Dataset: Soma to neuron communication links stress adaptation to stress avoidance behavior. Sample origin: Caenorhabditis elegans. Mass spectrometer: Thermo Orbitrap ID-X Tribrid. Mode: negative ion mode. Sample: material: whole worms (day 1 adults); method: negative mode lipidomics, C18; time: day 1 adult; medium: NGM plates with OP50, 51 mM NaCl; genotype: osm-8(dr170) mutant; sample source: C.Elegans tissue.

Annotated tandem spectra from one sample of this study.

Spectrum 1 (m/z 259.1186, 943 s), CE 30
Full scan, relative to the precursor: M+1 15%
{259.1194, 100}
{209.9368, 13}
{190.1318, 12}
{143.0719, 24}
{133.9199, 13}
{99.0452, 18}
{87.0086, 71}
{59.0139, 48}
Ion formula C12H19O6-; adduct and structure open. Estimated probability 1.00.
Peak formulas, by exact mass: 259.1194: C12H19O6- precursor; 143.0719: C7H11O3-; 99.0452: C5H7O2-; 87.0086: C3H3O3-; 59.0139: C2H3O2-

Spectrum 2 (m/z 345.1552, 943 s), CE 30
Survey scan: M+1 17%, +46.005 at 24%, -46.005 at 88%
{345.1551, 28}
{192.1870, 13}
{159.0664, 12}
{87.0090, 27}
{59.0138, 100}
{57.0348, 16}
Ion formula C16H25O8-; adduct and structure open. Estimated probability 0.90.
Peak formulas, by exact mass: 345.1551: C16H25O8- precursor; 159.0664: C7H11O4-; 87.0090: C3H3O3-; 59.0138: C2H3O2-; 57.0348: C3H5O-

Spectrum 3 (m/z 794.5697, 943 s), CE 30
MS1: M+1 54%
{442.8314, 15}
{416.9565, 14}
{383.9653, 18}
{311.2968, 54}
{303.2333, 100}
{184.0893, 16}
Likely formula C45H82NO8P ([M-H]-, ion C45H81NO8P-). Likely class: Glycerophospholipids. Estimated probability 0.91.
Peak formulas, by exact mass: 303.2333: C20H31O2-

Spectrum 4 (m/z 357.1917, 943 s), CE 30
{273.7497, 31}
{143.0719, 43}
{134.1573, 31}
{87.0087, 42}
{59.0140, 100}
Ion formula C18H29O7-; adduct and structure open. Estimated probability 0.92.
Peak formulas, by exact mass: 143.0719: C7H11O3-; 87.0087: C3H3O3-; 59.0140: C2H3O2-

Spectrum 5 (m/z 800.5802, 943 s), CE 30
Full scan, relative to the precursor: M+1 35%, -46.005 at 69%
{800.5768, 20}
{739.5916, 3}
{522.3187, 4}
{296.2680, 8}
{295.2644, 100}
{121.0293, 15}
No annotation.

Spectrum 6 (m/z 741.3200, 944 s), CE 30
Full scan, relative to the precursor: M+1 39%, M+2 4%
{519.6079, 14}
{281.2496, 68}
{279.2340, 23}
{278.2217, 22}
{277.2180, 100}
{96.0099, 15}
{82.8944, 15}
Not annotated.

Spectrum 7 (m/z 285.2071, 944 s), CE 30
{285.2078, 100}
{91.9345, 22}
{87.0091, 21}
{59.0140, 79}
Ion formula C16H29O4-; adduct and structure open. Estimated probability 0.92.
Peak formulas, by exact mass: 285.2078: C16H29O4- precursor; 87.0091: C3H3O3-; 59.0140: C2H3O2-

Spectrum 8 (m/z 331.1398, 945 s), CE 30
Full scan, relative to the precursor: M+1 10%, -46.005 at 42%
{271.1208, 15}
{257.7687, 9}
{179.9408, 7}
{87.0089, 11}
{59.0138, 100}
Ion formula C15H23O8-; adduct and structure open. Estimated probability 0.99.
Peak formulas, by exact mass: 87.0089: C3H3O3-; 59.0138: C2H3O2-

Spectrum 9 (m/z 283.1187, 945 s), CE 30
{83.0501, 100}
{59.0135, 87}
Ion formula C14H19O6-; adduct and structure open. Estimated probability 0.93.
Peak formulas, by exact mass: 83.0501: C5H7O-; 59.0135: C2H3O2-

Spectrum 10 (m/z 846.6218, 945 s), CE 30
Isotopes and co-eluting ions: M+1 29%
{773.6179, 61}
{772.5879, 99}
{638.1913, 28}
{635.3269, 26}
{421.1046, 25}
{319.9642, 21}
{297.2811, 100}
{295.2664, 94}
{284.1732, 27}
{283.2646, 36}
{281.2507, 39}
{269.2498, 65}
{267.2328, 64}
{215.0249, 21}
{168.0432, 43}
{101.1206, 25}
Fragments are those of a phosphatidylcholine. Mass fits PC 17:1_19:0, C44H86NO8P, as [M+CH3COO]-.
Peak formulas, by exact mass: 772.5879: C43H83NO8P- (loss of C3H6O2); 283.2646: C18H35O2-; 267.2328: C17H31O2-; 168.0432: C4H11NO4P-

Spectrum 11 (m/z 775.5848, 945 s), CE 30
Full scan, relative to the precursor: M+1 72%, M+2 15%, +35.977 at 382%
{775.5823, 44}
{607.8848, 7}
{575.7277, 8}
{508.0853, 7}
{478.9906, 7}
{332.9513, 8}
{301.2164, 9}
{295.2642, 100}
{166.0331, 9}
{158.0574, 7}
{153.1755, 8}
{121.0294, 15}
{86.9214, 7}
No confident match or formula.

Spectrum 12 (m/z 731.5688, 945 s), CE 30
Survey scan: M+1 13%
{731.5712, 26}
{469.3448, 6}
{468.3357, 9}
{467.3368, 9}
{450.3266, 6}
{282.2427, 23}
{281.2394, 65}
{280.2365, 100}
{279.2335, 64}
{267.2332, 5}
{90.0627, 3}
No annotation.

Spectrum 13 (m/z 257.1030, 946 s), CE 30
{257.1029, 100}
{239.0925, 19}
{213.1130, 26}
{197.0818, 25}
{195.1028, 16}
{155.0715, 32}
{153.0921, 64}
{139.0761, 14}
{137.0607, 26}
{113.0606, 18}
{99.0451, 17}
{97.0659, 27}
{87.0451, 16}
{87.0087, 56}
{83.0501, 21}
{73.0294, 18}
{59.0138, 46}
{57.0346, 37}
Ion formula C12H17O6-; adduct and structure open. Estimated probability 0.99.
Peak formulas, by exact mass: 257.1029: C12H17O6- precursor; 239.0925: C12H15O5- (loss of H2O); 213.1130: C11H17O4- (loss of CO2); 197.0818: C10H13O4- (loss of C2H4O2); 195.1028: C11H15O3- (loss of CH2O3); 155.0715: C8H11O3-; 153.0921: C9H13O2-; 139.0761: C8H11O2-; 137.0607: C8H9O2-; 113.0606: C6H9O2-; 99.0451: C5H7O2-; 97.0659: C6H9O-; 87.0451: C4H7O2-; 87.0087: C3H3O3-; 83.0501: C5H7O-; 73.0294: C3H5O2-; 59.0138: C2H3O2-; 57.0346: C3H5O-

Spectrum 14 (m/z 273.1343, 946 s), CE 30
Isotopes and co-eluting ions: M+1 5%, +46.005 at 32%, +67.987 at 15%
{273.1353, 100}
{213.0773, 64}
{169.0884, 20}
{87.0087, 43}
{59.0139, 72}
Ion formula C13H21O6-; adduct and structure open. Estimated probability 1.00.
Peak formulas, by exact mass: 273.1353: C13H21O6- precursor; 213.0773: C10H13O5- (loss of C3H8O); 87.0087: C3H3O3-; 59.0139: C2H3O2-

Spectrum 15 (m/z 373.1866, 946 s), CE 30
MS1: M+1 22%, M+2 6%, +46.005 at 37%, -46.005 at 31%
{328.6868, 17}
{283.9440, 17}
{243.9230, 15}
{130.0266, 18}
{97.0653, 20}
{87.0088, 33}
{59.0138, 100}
Ion formula C18H29O8-; adduct and structure open. Estimated probability 0.98.
Peak formulas, by exact mass: 97.0653: C6H9O-; 87.0088: C3H3O3-; 59.0138: C2H3O2-

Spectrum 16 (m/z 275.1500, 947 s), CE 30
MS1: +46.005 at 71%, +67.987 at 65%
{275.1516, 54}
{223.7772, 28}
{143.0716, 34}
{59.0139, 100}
Ion formula C13H23O6-; adduct and structure open. Estimated probability 0.91.
Peak formulas, by exact mass: 275.1516: C13H23O6- precursor; 143.0716: C7H11O3-; 59.0139: C2H3O2-

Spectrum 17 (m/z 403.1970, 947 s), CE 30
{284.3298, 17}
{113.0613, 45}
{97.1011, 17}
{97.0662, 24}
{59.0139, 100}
Ion formula C19H31O9-; adduct and structure open. Estimated probability 0.99.
Peak formulas, by exact mass: 113.0613: C6H9O2-; 97.0662: C6H9O-; 59.0139: C2H3O2-

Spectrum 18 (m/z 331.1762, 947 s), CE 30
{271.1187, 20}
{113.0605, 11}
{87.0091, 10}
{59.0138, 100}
Ion formula C16H27O7-; adduct and structure open. Estimated probability 0.98.
Peak formulas, by exact mass: 271.1187: C13H19O6- (loss of C3H8O); 113.0605: C6H9O2-; 87.0091: C3H3O3-; 59.0138: C2H3O2-

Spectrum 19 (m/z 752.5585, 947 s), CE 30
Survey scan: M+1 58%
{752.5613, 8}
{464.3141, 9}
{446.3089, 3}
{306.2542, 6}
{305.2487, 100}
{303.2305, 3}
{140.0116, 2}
Likely formula C43H80NO7P ([M-H]-, ion C43H79NO7P-). Likely class: Glycerophospholipids. Estimated probability 0.98.
Peak formulas, by exact mass: 752.5613: C43H79NO7P- precursor; 464.3141: C23H47NO6P-; 305.2487: C20H33O2-

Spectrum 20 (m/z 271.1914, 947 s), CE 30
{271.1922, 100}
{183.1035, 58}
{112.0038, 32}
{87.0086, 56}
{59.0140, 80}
Ion formula C15H27O4-; adduct and structure open. Estimated probability 0.93.
Peak formulas, by exact mass: 271.1922: C15H27O4- precursor; 183.1035: C10H15O3- (loss of C5H12O); 87.0086: C3H3O3-; 59.0140: C2H3O2-

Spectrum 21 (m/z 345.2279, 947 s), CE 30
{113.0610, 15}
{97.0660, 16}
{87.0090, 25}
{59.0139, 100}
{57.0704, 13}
Ion formula C18H33O6-; adduct and structure open. Estimated probability 0.98.
Peak formulas, by exact mass: 113.0610: C6H9O2-; 97.0660: C6H9O-; 87.0090: C3H3O3-; 59.0139: C2H3O2-; 57.0704: C4H9-

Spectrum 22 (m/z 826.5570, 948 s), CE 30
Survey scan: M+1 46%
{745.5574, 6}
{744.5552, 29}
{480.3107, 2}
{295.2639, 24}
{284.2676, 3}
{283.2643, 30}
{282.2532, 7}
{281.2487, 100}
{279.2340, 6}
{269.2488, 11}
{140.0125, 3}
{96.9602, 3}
Unassigned.

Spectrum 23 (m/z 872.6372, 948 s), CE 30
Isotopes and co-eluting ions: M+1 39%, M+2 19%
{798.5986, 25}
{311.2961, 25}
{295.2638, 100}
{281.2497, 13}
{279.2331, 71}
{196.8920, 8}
Fragments are those of a phosphatidylcholine. Mass fits PC 19:1_19:1, C46H88NO8P, as [M+CH3COO]-. Chain lengths come from the fragments; sn-positions and double-bond positions are open.
Peak formulas, by exact mass: 311.2961: C20H39O2-; 295.2638: C19H35O2-; 279.2331: C18H31O2-

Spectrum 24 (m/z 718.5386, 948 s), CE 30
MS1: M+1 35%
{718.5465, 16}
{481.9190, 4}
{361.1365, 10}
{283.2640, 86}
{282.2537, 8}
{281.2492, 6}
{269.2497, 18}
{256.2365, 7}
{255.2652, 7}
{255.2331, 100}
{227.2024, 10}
[M-H]- of PE 34:0, C39H78NO8P. Estimated probability 0.96.
Peak formulas, by exact mass: 718.5465: C39H77NO8P- precursor; 283.2640: C18H35O2-; 281.2492: C18H33O2-; 255.2331: C16H31O2-; 227.2024: C14H27O2-

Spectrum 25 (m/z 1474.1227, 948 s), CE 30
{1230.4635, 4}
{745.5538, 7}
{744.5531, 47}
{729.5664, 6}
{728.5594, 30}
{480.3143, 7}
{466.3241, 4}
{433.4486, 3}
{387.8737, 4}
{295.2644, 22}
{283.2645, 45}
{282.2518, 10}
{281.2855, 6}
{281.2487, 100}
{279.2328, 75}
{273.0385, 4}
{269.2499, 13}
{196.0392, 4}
Unassigned.

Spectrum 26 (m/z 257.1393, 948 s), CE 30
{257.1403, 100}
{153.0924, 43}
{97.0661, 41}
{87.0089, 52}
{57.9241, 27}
Ion formula C13H21O5-; adduct and structure open. Estimated probability 0.97.
Peak formulas, by exact mass: 257.1403: C13H21O5- precursor; 153.0924: C9H13O2-; 97.0661: C6H9O-; 87.0089: C3H3O3-

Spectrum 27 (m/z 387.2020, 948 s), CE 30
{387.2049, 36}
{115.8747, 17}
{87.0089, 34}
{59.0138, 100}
Ion formula C19H31O8-; adduct and structure open. Estimated probability 0.94.
Peak formulas, by exact mass: 387.2049: C19H31O8- precursor; 87.0089: C3H3O3-; 59.0138: C2H3O2-

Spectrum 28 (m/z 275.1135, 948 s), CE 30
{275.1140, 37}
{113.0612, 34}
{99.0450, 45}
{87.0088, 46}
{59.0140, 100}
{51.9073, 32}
Ion formula C12H19O7-; adduct and structure open. Estimated probability 0.91.
Peak formulas, by exact mass: 275.1140: C12H19O7- precursor; 113.0612: C6H9O2-; 99.0450: C5H7O2-; 87.0088: C3H3O3-; 59.0140: C2H3O2-

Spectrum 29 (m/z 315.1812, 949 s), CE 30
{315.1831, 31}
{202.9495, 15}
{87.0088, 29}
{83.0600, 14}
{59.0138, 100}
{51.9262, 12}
Ion formula C16H27O6-; adduct and structure open. Estimated probability 0.92.
Peak formulas, by exact mass: 315.1831: C16H27O6- precursor; 87.0088: C3H3O3-; 59.0138: C2H3O2-
